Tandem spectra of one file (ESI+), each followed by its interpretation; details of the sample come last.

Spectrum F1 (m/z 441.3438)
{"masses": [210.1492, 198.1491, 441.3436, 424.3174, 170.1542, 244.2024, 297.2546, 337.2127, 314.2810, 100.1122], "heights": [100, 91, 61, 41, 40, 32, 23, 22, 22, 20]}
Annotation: Likely formula C23H44N4O4 ([M+H]+, ion C23H45N4O4+). Estimated probability 0.97. tR 352 s.
Fragment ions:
- m/z 100.1122 C6H14N+
- m/z 170.1542 C10H20NO+
- m/z 198.1491 C11H20NO2+
- m/z 210.1492 C12H20NO2+
- m/z 244.2024 C12H26N3O2+
- m/z 297.2546 C17H33N2O2+
- m/z 314.2810 C17H36N3O2+
- m/z 424.3174 C23H42N3O4+ (loss of NH3)
- m/z 441.3436 C23H45N4O4+ precursor

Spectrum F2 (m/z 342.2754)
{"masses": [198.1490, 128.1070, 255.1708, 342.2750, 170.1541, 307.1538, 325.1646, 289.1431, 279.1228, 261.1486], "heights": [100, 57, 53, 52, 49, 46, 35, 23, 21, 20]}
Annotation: Likely formula C18H35N3O3 ([M+H]+, ion C18H36N3O3+). Likely class: Carboxylic acids and derivatives. Estimated probability 0.93. tR 361 s.
Fragment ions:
- m/z 128.1070 C7H14NO+
- m/z 170.1541 C10H20NO+
- m/z 198.1490 C11H20NO2+
- m/z 255.1708 C13H23N2O3+ (loss of C5H13N)
- m/z 342.2750 C18H36N3O3+ precursor

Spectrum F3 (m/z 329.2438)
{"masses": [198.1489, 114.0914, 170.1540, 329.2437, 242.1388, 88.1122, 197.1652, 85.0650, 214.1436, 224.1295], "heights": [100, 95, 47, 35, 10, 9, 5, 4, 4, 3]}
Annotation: Likely formula C17H32N2O4 ([M+H]+, ion C17H33N2O4+). Likely class: Fatty Acyls. Estimated probability 1.00. tR 367 s.
Fragment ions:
- m/z 85.0650 C5H9O+
- m/z 88.1122 C5H14N+
- m/z 114.0914 C6H12NO+
- m/z 170.1540 C10H20NO+
- m/z 197.1652 C11H21N2O+
- m/z 198.1489 C11H20NO2+
- m/z 242.1388 C12H20NO4+ (loss of C5H13N)
- m/z 329.2437 C17H33N2O4+ precursor
Possible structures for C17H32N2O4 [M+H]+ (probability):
- CCCCCNC(=O)CCCCC(=O)NCCCCCC(=O)O (in silico), p=0.21
- not listed, p=0.79

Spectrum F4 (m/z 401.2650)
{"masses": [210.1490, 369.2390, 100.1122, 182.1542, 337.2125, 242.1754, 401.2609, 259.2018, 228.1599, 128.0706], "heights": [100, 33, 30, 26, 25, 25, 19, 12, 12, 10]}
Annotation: Likely formula C20H36N2O6 ([M+H]+, ion C20H37N2O6+). Likely class: Fatty Acyls. Estimated probability 1.00. tR 382 s.
Fragment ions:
- m/z 100.1122 C6H14N+
- m/z 128.0706 C6H10NO2+
- m/z 182.1542 C11H20NO+
- m/z 210.1490 C12H20NO2+
- m/z 228.1599 C12H22NO3+
- m/z 242.1754 C13H24NO3+
- m/z 259.2018 C13H27N2O3+
- m/z 337.2125 C18H29N2O4+ (loss of C2H8O2)
- m/z 369.2390 C19H33N2O5+ (loss of CH4O)
- m/z 401.2609 C20H37N2O6+ precursor
Possible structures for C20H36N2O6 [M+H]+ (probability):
- COC(=O)CCCCC(=O)NCCCCCCNC(=O)CCCCC(=O)OC, p=0.24
- O=C(O)CCCCCC(=O)NCCCCCCNC(=O)CCCCCC(=O)O, p=0.03
- not listed, p=0.73

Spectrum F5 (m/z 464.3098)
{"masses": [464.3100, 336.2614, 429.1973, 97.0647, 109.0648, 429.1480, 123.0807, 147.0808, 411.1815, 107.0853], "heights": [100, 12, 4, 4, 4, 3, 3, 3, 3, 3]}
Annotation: Likely formula C23H43N3O5 ([M+Na]+, ion C23H43N3NaO5+). Another ion of the same compound would help confirm this. Estimated probability 0.90. tR 385 s.
Fragment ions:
- m/z 97.0647 C6H9O+
- m/z 107.0853 C8H11+
- m/z 109.0648 C7H9O+
- m/z 147.0808 C10H11O+
- m/z 464.3100 C23H43N3NaO5+ precursor

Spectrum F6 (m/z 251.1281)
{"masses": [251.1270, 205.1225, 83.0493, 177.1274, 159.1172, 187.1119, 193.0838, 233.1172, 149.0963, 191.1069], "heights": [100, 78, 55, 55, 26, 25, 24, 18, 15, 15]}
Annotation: Composition C14H19O4+; not identified further. Estimated probability 1.00. tR 412 s.
Fragment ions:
- m/z 83.0493 C5H7O+
- m/z 149.0963 C10H13O+
- m/z 159.1172 C12H15+ (loss of C2H4O4)
- m/z 177.1274 C12H17O+ (loss of C2H2O3)
- m/z 187.1119 C13H15O+ (loss of CH2O2 + H2O)
- m/z 191.1069 C12H15O2+ (loss of C2H4O2)
- m/z 205.1225 C13H17O2+ (loss of CH2O2)
- m/z 233.1172 C14H17O3+ (loss of H2O)
- m/z 251.1270 C14H19O4+ precursor

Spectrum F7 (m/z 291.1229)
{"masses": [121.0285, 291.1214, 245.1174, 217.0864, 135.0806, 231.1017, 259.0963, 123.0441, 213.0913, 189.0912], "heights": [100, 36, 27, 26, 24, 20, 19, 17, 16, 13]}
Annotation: Composition C16H19O5+; not identified further. Estimated probability 0.99. tR 414 s.
Fragment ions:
- m/z 121.0285 C7H5O2+
- m/z 123.0441 C7H7O2+
- m/z 135.0806 C9H11O+
- m/z 189.0912 C12H13O2+
- m/z 213.0913 C14H13O2+ (loss of C2H6O3)
- m/z 217.0864 C13H13O3+ (loss of C3H6O2)
- m/z 231.1017 C14H15O3+ (loss of C2H4O2)
- m/z 245.1174 C15H17O3+ (loss of CH2O2)
- m/z 259.0963 C15H15O4+ (loss of CH4O)
- m/z 291.1214 C16H19O5+ precursor

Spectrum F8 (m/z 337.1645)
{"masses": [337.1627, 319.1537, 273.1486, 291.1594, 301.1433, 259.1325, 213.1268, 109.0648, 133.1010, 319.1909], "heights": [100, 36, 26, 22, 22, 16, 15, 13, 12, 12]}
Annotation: Unknown. tR 424 s.

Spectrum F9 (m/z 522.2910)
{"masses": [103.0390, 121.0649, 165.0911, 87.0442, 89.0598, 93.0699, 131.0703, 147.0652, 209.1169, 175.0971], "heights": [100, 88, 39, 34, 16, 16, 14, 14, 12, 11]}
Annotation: Likely formula C24H40O11 ([M+NH4]+, ion C24H44NO11+). Likely class: Phenol ethers. Estimated probability 0.99. tR 429 s.
Fragment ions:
- m/z 87.0442 C4H7O2+
- m/z 89.0598 C4H9O2+
- m/z 93.0699 C7H9+
- m/z 103.0390 C4H7O3+
- m/z 121.0649 C8H9O+
- m/z 131.0703 C6H11O3+
- m/z 147.0652 C6H11O4+
- m/z 165.0911 C10H13O2+
- m/z 175.0971 C8H15O4+
- m/z 209.1169 C12H17O3+
Possible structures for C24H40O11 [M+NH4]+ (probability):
- O=C(O)COCCOCCOCCOCCOCCOCCOCCOCCOc1ccccc1, p=0.27
- not listed, p=0.73

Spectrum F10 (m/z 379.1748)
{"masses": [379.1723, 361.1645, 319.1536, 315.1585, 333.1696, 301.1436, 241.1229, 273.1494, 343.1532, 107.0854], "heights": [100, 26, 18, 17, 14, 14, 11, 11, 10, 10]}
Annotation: No annotation. tR 431 s.

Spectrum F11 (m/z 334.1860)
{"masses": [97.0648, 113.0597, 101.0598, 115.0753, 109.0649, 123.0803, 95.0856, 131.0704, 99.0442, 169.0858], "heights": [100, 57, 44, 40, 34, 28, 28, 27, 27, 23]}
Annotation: Likely formula C15H24O7 ([M+NH4]+, ion C15H28NO7+). Estimated probability 0.91. tR 436 s.
Fragment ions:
- m/z 95.0856 C7H11+
- m/z 97.0648 C6H9O+
- m/z 99.0442 C5H7O2+
- m/z 101.0598 C5H9O2+
- m/z 109.0649 C7H9O+
- m/z 113.0597 C6H9O2+
- m/z 115.0753 C6H11O2+
- m/z 131.0704 C6H11O3+
- m/z 169.0858 C9H13O3+

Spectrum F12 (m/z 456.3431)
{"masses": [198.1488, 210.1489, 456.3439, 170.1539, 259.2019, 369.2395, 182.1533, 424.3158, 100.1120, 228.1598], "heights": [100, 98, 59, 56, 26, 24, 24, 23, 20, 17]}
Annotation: Likely formula C24H45N3O5 ([M+H]+, ion C24H46N3O5+). Estimated probability 0.95. tR 437 s.
Fragment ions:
- m/z 100.1120 C6H14N+
- m/z 170.1539 C10H20NO+
- m/z 182.1533 C11H20NO+
- m/z 198.1488 C11H20NO2+
- m/z 210.1489 C12H20NO2+
- m/z 228.1598 C12H22NO3+
- m/z 259.2019 C13H27N2O3+
- m/z 369.2395 C19H33N2O5+ (loss of C5H13N)
- m/z 456.3439 C24H46N3O5+ precursor

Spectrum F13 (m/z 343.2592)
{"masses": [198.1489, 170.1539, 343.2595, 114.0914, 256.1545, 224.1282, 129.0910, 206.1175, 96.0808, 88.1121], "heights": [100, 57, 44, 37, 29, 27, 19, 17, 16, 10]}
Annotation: Likely formula C18H34N2O4 ([M+H]+, ion C18H35N2O4+). Estimated probability 1.00. tR 438 s.
Fragment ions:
- m/z 88.1121 C5H14N+
- m/z 96.0808 C6H10N+
- m/z 114.0914 C6H12NO+
- m/z 129.0910 C7H13O2+
- m/z 170.1539 C10H20NO+
- m/z 198.1489 C11H20NO2+
- m/z 256.1545 C13H22NO4+ (loss of C5H13N)
- m/z 343.2595 C18H35N2O4+ precursor
Possible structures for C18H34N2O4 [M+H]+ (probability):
- CCCCCNC(=O)CCCCC(=O)NCCCCCC(=O)OC (in silico), p=0.18
- not listed, p=0.82

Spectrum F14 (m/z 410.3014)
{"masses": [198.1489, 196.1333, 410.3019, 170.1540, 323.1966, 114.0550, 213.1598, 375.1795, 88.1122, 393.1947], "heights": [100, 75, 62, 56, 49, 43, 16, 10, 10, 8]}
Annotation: Likely formula C22H39N3O4 ([M+H]+, ion C22H40N3O4+). Estimated probability 0.85. tR 445 s.
Fragment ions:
- m/z 88.1122 C5H14N+
- m/z 114.0550 C5H8NO2+
- m/z 170.1540 C10H20NO+
- m/z 196.1333 C11H18NO2+
- m/z 198.1489 C11H20NO2+
- m/z 213.1598 C11H21N2O2+
- m/z 323.1966 C17H27N2O4+ (loss of C5H13N)
- m/z 410.3019 C22H40N3O4+ precursor

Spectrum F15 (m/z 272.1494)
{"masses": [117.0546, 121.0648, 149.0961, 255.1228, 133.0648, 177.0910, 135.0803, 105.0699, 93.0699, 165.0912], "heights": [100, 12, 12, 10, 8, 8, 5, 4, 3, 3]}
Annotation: Composition C13H22NO5+; not identified further. Estimated probability 0.99. tR 463 s.
Fragment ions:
- m/z 105.0699 C8H9+
- m/z 117.0546 C5H9O3+
- m/z 121.0648 C8H9O+
- m/z 133.0648 C9H9O+
- m/z 135.0803 C9H11O+
- m/z 149.0961 C10H13O+
- m/z 177.0910 C11H13O2+ (loss of C2H9NO3)
- m/z 255.1228 C13H19O5+ (loss of NH3)

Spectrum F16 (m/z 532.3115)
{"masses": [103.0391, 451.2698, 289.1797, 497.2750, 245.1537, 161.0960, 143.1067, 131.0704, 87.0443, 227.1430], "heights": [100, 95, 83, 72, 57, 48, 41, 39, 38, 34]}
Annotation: Likely formula C26H42O10 ([M+NH4]+, ion C26H46NO10+). Estimated probability 0.93. tR 502 s.
Fragment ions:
- m/z 87.0443 C4H7O2+
- m/z 103.0391 C4H7O3+
- m/z 131.0704 C6H11O3+
- m/z 143.1067 C8H15O2+
- m/z 161.0960 C11H13O+
- m/z 227.1430 C16H19O+
- m/z 245.1537 C16H21O2+
- m/z 289.1797 C18H25O3+
- m/z 451.2698 C25H39O7+ (loss of CH7NO3)
- m/z 497.2750 C26H41O9+ (loss of H2O + NH3)

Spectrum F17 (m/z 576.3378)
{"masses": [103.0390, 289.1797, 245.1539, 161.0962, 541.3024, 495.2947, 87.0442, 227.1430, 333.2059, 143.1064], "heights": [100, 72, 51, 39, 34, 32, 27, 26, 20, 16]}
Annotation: Likely formula C28H46O11 ([M+NH4]+, ion C28H50NO11+). Likely class: Benzene and substituted derivatives. Estimated probability 0.98. tR 505 s.
Fragment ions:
- m/z 87.0442 C4H7O2+
- m/z 103.0390 C4H7O3+
- m/z 143.1064 C8H15O2+
- m/z 161.0962 C11H13O+
- m/z 227.1430 C16H19O+
- m/z 245.1539 C16H21O2+
- m/z 289.1797 C18H25O3+
- m/z 495.2947 C27H43O8+ (loss of CH7NO3)
- m/z 541.3024 C28H45O10+ (loss of H2O + NH3)

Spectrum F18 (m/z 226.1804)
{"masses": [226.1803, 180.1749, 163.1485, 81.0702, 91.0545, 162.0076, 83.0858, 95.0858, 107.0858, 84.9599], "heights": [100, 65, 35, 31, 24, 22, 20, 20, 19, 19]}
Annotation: Composition C13H24NO2+; not identified further. Estimated probability 1.00. tR 548 s.
Fragment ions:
- m/z 81.0702 C6H9+
- m/z 83.0858 C6H11+
- m/z 91.0545 C7H7+
- m/z 95.0858 C7H11+
- m/z 107.0858 C8H11+
- m/z 163.1485 C12H19+ (loss of CH5NO2)
- m/z 180.1749 C12H22N+ (loss of CH2O2)
- m/z 226.1803 C13H24NO2+ precursor

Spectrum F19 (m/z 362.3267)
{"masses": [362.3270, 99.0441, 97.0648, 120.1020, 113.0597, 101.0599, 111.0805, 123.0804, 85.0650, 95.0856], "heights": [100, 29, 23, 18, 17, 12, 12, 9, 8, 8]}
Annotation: Likely formula C20H44NO4 ([M]+, ion C20H44NO4+). Estimated probability 0.95. tR 569 s.
Fragment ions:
- m/z 85.0650 C5H9O+
- m/z 95.0856 C7H11+
- m/z 97.0648 C6H9O+
- m/z 99.0441 C5H7O2+
- m/z 101.0599 C5H9O2+
- m/z 111.0805 C7H11O+
- m/z 113.0597 C6H9O2+
- m/z 120.1020 C5H14NO2+
- m/z 362.3270 C20H44NO4+ precursor

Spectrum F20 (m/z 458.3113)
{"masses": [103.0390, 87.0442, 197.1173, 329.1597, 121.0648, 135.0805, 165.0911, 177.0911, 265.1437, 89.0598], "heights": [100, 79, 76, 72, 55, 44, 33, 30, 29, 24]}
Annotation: Likely formula C24H40O7 ([M+NH4]+, ion C24H44NO7+). Estimated probability 0.83. tR 624 s.
Fragment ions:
- m/z 87.0442 C4H7O2+
- m/z 103.0390 C4H7O3+
- m/z 121.0648 C8H9O+
- m/z 135.0805 C9H11O+
- m/z 165.0911 C10H13O2+
- m/z 177.0911 C11H13O2+
- m/z 197.1173 C11H17O3+
- m/z 329.1597 C16H25O7+
Possible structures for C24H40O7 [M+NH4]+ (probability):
- CC(C)(C)CC(C)(C)c1ccc(OCCOCCOCCOCCOCC(=O)O)cc1 (in silico), p=0.12
- CCCCCC(C)(C)c1ccc(OCCOCCOCCOCCOCC(=O)O)cc1, p=0.10
- not listed, p=0.78

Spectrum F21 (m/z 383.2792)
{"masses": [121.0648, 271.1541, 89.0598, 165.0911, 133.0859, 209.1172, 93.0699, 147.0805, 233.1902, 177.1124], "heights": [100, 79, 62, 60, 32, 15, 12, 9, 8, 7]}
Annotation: Composition C22H39O5+; not identified further. Likely class: Benzene and substituted derivatives. Estimated probability 1.00. tR 626 s.
Fragment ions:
- m/z 93.0699 C7H9+
- m/z 121.0648 C8H9O+
- m/z 147.0805 C10H11O+
- m/z 165.0911 C10H13O2+
- m/z 209.1172 C12H17O3+
- m/z 233.1902 C16H25O+
- m/z 271.1541 C14H23O5+

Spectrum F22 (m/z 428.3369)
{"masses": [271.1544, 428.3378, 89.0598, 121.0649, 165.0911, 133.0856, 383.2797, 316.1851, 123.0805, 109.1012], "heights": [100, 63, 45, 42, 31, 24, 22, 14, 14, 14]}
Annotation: Likely formula C24H42O5 ([M+NH4]+, ion C24H46NO5+). Estimated probability 0.90. tR 627 s.
Fragment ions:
- m/z 109.1012 C8H13+
- m/z 121.0649 C8H9O+
- m/z 165.0911 C10H13O2+
- m/z 271.1544 C14H23O5+
- m/z 383.2797 C22H39O5+ (loss of C2H7N)
- m/z 428.3378 C24H46NO5+ precursor

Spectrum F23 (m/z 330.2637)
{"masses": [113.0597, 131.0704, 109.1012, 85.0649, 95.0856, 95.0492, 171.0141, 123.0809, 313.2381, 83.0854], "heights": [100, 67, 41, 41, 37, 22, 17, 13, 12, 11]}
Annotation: Composition C18H36NO4+; not identified further. Estimated probability 1.00. tR 631 s.
Fragment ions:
- m/z 83.0854 C6H11+
- m/z 85.0649 C5H9O+
- m/z 95.0492 C6H7O+
- m/z 95.0856 C7H11+
- m/z 109.1012 C8H13+
- m/z 113.0597 C6H9O2+
- m/z 131.0704 C6H11O3+
- m/z 313.2381 C18H33O4+ (loss of NH3)

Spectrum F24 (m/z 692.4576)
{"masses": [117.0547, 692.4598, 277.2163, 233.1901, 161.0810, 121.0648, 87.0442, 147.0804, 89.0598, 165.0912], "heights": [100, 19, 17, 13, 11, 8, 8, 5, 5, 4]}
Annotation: Likely formula C35H62O12 ([M+NH4]+, ion C35H66NO12+). Likely class: Benzene and substituted derivatives. Estimated probability 0.98. tR 639 s.
Fragment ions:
- m/z 87.0442 C4H7O2+
- m/z 89.0598 C4H9O2+
- m/z 117.0547 C5H9O3+
- m/z 121.0648 C8H9O+
- m/z 147.0804 C10H11O+
- m/z 161.0810 C7H13O4+
- m/z 165.0912 C10H13O2+
- m/z 233.1901 C16H25O+
- m/z 277.2163 C18H29O2+
- m/z 692.4598 C35H66NO12+ precursor
Possible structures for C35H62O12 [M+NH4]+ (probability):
- COC(=O)COCCOCCOCCOCCOCCOCCOCCOCCOCCOc1ccc(C(C)(C)CC(C)(C)C)cc1 (in silico), p=0.20
- CCCCCCCCc1ccc(OCCOCCOCCOCCOCCOCCOCCOCCOCCOCC(=O)OC)cc1, p=0.06
- not listed, p=0.74

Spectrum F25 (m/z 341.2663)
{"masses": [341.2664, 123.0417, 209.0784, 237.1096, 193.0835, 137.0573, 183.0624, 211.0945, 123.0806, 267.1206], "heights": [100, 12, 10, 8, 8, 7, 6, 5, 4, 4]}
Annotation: Likely formula C18H38O4 ([M+Na]+, ion C18H38NaO4+). Likely class: Organooxygen compounds. Another ion of the same compound would help confirm this. Estimated probability 0.92. tR 657 s.

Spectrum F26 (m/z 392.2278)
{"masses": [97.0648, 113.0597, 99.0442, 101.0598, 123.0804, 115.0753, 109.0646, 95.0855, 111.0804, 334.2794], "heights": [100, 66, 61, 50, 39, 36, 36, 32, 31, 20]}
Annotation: Likely formula C18H30O8 ([M+NH4]+, ion C18H34NO8+). Estimated probability 0.94. tR 661 s.
Fragment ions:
- m/z 95.0855 C7H11+
- m/z 97.0648 C6H9O+
- m/z 99.0442 C5H7O2+
- m/z 101.0598 C5H9O2+
- m/z 109.0646 C7H9O+
- m/z 111.0804 C7H11O+
- m/z 113.0597 C6H9O2+
- m/z 115.0753 C6H11O2+
Possible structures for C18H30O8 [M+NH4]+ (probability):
- CC(OCC1CO1)C(OCC1CO1)C(OCC1CO1)C(C)OCC1CO1, p=0.07
- C(OCC(COCC1CO1)C(COCC1CO1)COCC1CO1)C1CO1, p=0.04
- not listed, p=0.89

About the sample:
Source given for the study: environmental samples
MS platform: Q Exactive
Extract: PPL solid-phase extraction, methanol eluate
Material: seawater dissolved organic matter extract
Setting: dark incubation experiment
Data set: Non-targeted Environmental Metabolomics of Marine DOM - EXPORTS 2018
